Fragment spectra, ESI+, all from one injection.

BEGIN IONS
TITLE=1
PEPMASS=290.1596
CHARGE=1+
83.049 3
85.028 100 C4H5O2+
101.060 25 C5H9O2+
103.039 5 C4H7O3+
111.044 17 C6H7O2+
129.054 38 C6H9O3+
144.102 7 C7H14NO2+
147.065 4
213.075 13 C10H13O5+ loss of C3H11NO
231.086 34 C10H15O6+ loss of C3H9N
290.160 82 C13H24NO6+ (precursor)
END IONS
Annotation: Composition C13H24NO6+; not identified further. Class: Fatty Acyls. Elutes at 0.5 min.

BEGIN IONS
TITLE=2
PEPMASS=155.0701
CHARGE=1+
81.070 33 C6H9+ loss of C2H2O3
83.049 15 C5H7O+ loss of C3H4O2
95.049 22 C6H7O+ loss of C2H4O2
95.085 29
97.065 65 C6H9O+ loss of C2H2O2
99.044 46 C5H7O2+ loss of C3H4O
109.065 30 C7H9O+ loss of CH2O2
109.101 13
111.044 100 C6H7O2+ loss of C2H4O
127.075 11 C7H11O2+ loss of CO
129.054 19 C6H9O3+ loss of C2H2
137.060 15 C8H9O2+ loss of H2O
137.096 16
155.070 91 C8H11O3+ (precursor)
END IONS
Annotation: Composition C8H11O3+; not identified further. Elutes at 1.1 min.

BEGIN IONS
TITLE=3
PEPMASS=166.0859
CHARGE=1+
96.044 20
97.028 3
103.054 4 C8H7+ loss of CH5NO2
120.081 100 C8H10N+ loss of CH2O2
124.039 3
131.049 3 C9H7O+ loss of H2O + NH3
138.055 3
148.039 6
166.086 12 C9H12NO2+ (precursor)
END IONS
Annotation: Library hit: Phenylalanine; C9H11NO2; [M+H]+; c1ccccc1CC(N)C(=O)O. Elutes at 0.6 min.

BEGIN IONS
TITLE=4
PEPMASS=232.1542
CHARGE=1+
85.028 100 C4H5O2+
144.101 3
173.081 16 C8H13O4+ loss of C3H9N
232.154 31 C11H22NO4+ (precursor)
END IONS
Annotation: Lipid: CAR 4:0 (C11H21NO4, [M+H]+). Elutes at 0.8 min.

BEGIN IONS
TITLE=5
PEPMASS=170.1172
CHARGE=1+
79.054 11 C6H7+ loss of C3H9NO2
81.070 6 C6H9+ loss of C3H7NO2
91.054 6 C7H7+ loss of C2H9NO2
93.070 51 C7H9+ loss of C2H7NO2
98.060 9
107.085 24 C8H11+ loss of CH5NO2
109.076 7
109.101 6
124.112 11
134.096 8 C9H12N+ loss of 2 H2O
135.080 33
152.107 100 C9H14NO+ loss of H2O
153.091 10 C9H13O2+ loss of NH3
170.117 89 C9H16NO2+ (precursor)
END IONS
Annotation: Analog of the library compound (NCC1(CC(=O)O)CC2CCC2C1); mass difference -14.0157, -CH2. Ion C9H16NO2+, neutral C9H15NO2. The link is tentative. Elutes at 1.2 min.

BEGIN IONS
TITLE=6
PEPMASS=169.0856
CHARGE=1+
81.070 31 C6H9+ loss of C3H4O3
93.033 22 C6H5O+ loss of C3H8O2
95.085 30 C7H11+ loss of C2H2O3
99.044 23 C5H7O2+ loss of C4H6O
99.080 23 C6H11O+ loss of C3H2O2
109.065 68 C7H9O+ loss of C2H4O2
111.044 100 C6H7O2+ loss of C3H6O
123.080 59 C8H11O+ loss of CH2O2
125.060 50 C7H9O2+ loss of C2H4O
141.055 20 C7H9O3+ loss of C2H4
141.091 71 C8H13O2+ loss of CO
151.039 16
151.075 38 C9H11O2+ loss of H2O
169.085 41 C9H13O3+ (precursor)
END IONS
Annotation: Composition C9H13O3+; not identified further. Elutes at 0.8 min.

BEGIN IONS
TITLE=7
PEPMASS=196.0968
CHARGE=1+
81.034 16 C5H5O+
87.044 7 C4H7O2+
96.044 12 C5H6NO+
101.060 7 C5H9O2+ loss of C5H5NO
110.060 10 C6H8NO+ loss of C4H6O2
121.039 29
124.039 14 C6H6NO2+ loss of C4H8O
125.023 9 C6H5O3+ loss of C4H9N
132.081 3 C9H10N+ loss of CH2O2 + H2O
150.091 8 C9H12NO+ loss of CH2O2
160.075 6 C10H10NO+ loss of 2 H2O
168.065 55 C8H10NO3+ loss of C2H4
178.086 20 C10H12NO2+ loss of H2O
196.096 100 C10H14NO3+ (precursor)
END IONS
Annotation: Composition C10H14NO3+; not identified further. Elutes at 0.4 min.

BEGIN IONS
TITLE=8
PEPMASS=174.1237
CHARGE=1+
86.060 4 C4H8NO+ loss of C3H8N2O
87.044 23 C4H7O2+ loss of C3H9N3
88.087 3 C3H10N3+ loss of C4H6O2
97.076 1
104.070 13 C4H10NO2+ loss of C3H6N2
114.055 2 C5H8NO2+ loss of C2H8N2
125.071 3 C6H9N2O+ loss of CH7NO
128.070 1
131.972 1
143.081 6 C6H11N2O2+ loss of CH5N
174.124 100 C7H16N3O2+ (precursor)
END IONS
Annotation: Ion C7H16N3O2+, likely [M+H]+ of C7H15N3O2; structure open. Class: Carboxylic acids and derivatives. Elutes at 0.4 min.
Chance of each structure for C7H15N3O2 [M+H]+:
CN=C(NC)NCCCC(=O)O (in silico) 0.23
not listed 0.77

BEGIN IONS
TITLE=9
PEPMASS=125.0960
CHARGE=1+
79.054 16 C6H7+ loss of C2H6O
81.070 14 C6H9+ loss of C2H4O
83.049 41 C5H7O+ loss of C3H6
83.086 3 C6H11+ loss of C2H2O
91.054 6 C7H7+ loss of CH6O
95.049 1
97.028 1
97.065 16 C6H9O+ loss of C2H4
97.101 3 C7H13+ loss of CO
105.070 5
107.085 60 C8H11+ loss of H2O
109.065 4 C7H9O+ loss of CH4
111.044 1
125.096 100
END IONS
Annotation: Composition C8H13O+; not identified further. Class: Organooxygen compounds. Elutes at 0.8 min.

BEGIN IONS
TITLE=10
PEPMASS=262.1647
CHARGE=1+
85.028 100 C4H5O2+
103.039 3
114.066 12
115.070 5
136.076 4
144.102 4 C7H14NO2+
145.049 18 C6H9O4+
185.081 4
203.092 2
216.032 3
262.165 67 C12H24NO5+ (precursor)
END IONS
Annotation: [M+H]+ of CAR 5:0;O, C12H23NO5 (rule-based lipid annotation). Elutes at 0.5 min.

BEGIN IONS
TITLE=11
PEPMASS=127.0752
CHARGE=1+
79.054 25 C6H7+ loss of CH4O2
81.034 21 C5H5O+ loss of C2H6O
81.070 90 C6H9+ loss of CH2O2
83.049 17 C5H7O+ loss of C2H4O
84.081 5
85.028 100 C4H5O2+ loss of C3H6
85.065 21 C5H9O+ loss of C2H2O
98.060 5
99.044 4
99.063 10
99.080 18 C6H11O+ loss of CO
109.028 13
109.065 34 C7H9O+ loss of H2O
127.075 60 C7H11O2+ (precursor)
END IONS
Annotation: Composition C7H11O2+; not identified further. Elutes at 0.7 min.

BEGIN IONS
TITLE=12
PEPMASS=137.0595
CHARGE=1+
79.054 20 C6H7+ loss of C2H2O2
81.033 4
81.070 68 C6H9+ loss of C2O2
91.054 32 C7H7+ loss of CH2O2
93.070 10 C7H9+ loss of CO2
95.049 8 C6H7O+ loss of C2H2O
95.085 4
109.065 100 C7H9O+ loss of CO
109.101 4
119.049 21 C8H7O+ loss of H2O
119.085 2
122.036 3
127.075 4
137.060 57 C8H9O2+ (precursor)
END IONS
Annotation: Composition C8H9O2+; not identified further. Elutes at 1.1 min.

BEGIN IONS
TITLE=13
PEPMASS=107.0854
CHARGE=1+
79.054 62 C6H7+ loss of C2H4
91.054 100 C7H7+ loss of CH4
92.062 3
95.049 6
105.070 41
107.085 91 C8H11+ (precursor)
END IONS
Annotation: Composition C8H11+; not identified further. Elutes at 0.9 min.
Chance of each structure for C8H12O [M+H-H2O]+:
2,5-dimethylcyclohexa-2,4-dien-1-ol, CC1=CC=C(C)C(O)C1 0.07
1,5-dimethylcyclohexa-2,4-dien-1-ol, CC1=CC=CC(C)(O)C1 0.06
1,4-dimethylcyclohexa-2,4-dien-1-ol, CC1=CCC(C)(O)C=C1 0.05
not listed 0.82

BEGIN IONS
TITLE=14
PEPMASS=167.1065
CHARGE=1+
81.070 29 C6H9+ loss of C4H6O2
85.065 38 C5H9O+ loss of C5H6O
93.070 30 C7H9+ loss of C3H6O2
107.085 91 C8H11+ loss of C2H4O2
109.065 94 C7H9O+ loss of C3H6O
121.064 22 C8H9O+ loss of C2H6O
121.076 25
121.101 37 C9H13+ loss of CH2O2
123.091 39
125.096 45
131.085 22 C10H11+ loss of 2 H2O
139.122 24
149.096 80 C10H13O+ loss of H2O
167.106 100 C10H15O2+ (precursor)
END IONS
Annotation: Composition C10H15O2+; not identified further. Elutes at 1.2 min.

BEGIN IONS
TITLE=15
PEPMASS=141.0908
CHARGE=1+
81.070 4 C6H9+ loss of C2H4O2
85.028 3
95.049 10 C6H7O+ loss of C2H6O
95.060 3
95.085 7 C7H11+ loss of CH2O2
97.065 100 C6H9O+ loss of C2H4O
99.044 6 C5H7O2+ loss of C3H6
99.091 12
113.060 5 C6H9O2+ loss of C2H4
123.080 4
126.031 3
141.091 12 C8H13O2+ (precursor)
END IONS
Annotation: Composition C8H13O2+; not identified further. Elutes at 0.6 min.

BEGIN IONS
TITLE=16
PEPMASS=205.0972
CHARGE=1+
118.065 13 C8H8N+ loss of C3H5NO2
123.080 3
132.080 5 C9H10N+ loss of C2H3NO2
144.081 17 C10H10N+ loss of CH3NO2
145.101 3
146.060 100 C9H8NO+ loss of C2H5NO
159.080 3
159.091 13 C10H11N2+ loss of CH2O2
163.111 3
170.059 5 C11H8NO+ loss of H2O + NH3
177.090 3
187.088 6
188.070 100 C11H10NO2+ loss of NH3
205.098 23 C11H13N2O2+ (precursor)
END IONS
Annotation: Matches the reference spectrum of Tryptophan. Formula C11H12N2O2, ion [M+H]+, structure NC(Cc1c[nH]c2ccccc12)C(=O)O. The spectrum does not separate it from O=C(O)CNCc1c[nH]c2ccccc12. Elutes at 0.9 min.

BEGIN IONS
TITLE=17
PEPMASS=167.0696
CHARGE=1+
79.054 17 C6H7+ loss of C3H4O3
93.070 30 C7H9+ loss of C2H2O3
97.065 17 C6H9O+ loss of C3H2O2
107.085 35
109.065 29 C7H9O+ loss of C2H2O2
121.065 48 C8H9O+ loss of CH2O2
121.101 15
124.051 17
125.059 41 C7H9O2+ loss of C2H2O
125.096 16
139.075 20 C8H11O2+ loss of CO
149.059 100 C9H9O2+ loss of H2O
149.096 28
167.070 85 C9H11O3+ (precursor)
END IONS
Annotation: Ion C9H11O3+, likely [M+H]+ of C9H10O3; structure open. Elutes at 0.9 min.

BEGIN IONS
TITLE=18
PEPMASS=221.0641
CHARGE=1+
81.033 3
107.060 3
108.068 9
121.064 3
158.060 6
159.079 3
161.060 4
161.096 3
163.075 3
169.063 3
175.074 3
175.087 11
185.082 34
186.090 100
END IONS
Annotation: No confident match or formula. Elutes at 0.8 min.

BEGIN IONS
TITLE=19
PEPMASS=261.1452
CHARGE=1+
84.044 44 C4H6NO+
84.081 3
86.060 3 C4H8NO+
86.096 100 C5H12N+
130.050 15 C5H8NO3+
132.102 47 C6H14NO2+
142.050 5 C6H8NO3+
152.107 2 C9H14NO+
169.085 3 C9H13O3+ loss of C2H8N2O2
170.117 2 C9H16NO2+ loss of C2H5NO3
197.128 3
198.112 19 C10H16NO3+ loss of CH5NO2
244.118 14 C11H18NO5+ loss of NH3
261.147 11
END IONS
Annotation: gamma-Glutamylleucine, C11H20N2O5, [M+H]+, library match (level 2). SMILES CC(C)CC(NC(=O)CCC(N)C(=O)O)C(=O)O Isomers are not excluded. Elutes at 1.1 min.

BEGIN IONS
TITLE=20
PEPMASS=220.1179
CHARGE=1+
85.065 9 C5H9O+
90.055 100 C3H8NO2+
95.049 5 C6H7O+
98.024 13 C4H4NO2+
103.075 9 C5H11O2+ (piece *C(O)C(C)(C)CO)
116.034 17 C4H6NO3+ (piece *C(=O)NCCC(=O)O)
124.076 19 C7H10NO+ loss of C2H8O4
142.086 10 C7H12NO2+ loss of C2H6O3
160.097 3 C7H14NO3+ (piece *CNC(=O)C(O)C(C)(C)CO)
166.086 4 C9H12NO2+ loss of 3 H2O
174.112 4 C8H16NO3+ loss of CH2O2
184.097 29 C9H14NO3+ loss of 2 H2O
202.107 38 C9H16NO4+ loss of H2O
220.118 36 C9H18NO5+ (precursor)
END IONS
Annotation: [M+H]+, C9H17NO5, CC(C)(CO)C(O)C(=O)NCCC(=O)O, pantothenic acid [level 2]. Elutes at 0.5 min.

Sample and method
Source given for the study: Homo sapiens
MS platform: Q Exactive
Run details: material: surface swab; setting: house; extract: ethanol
Project: Homechem LCMS data
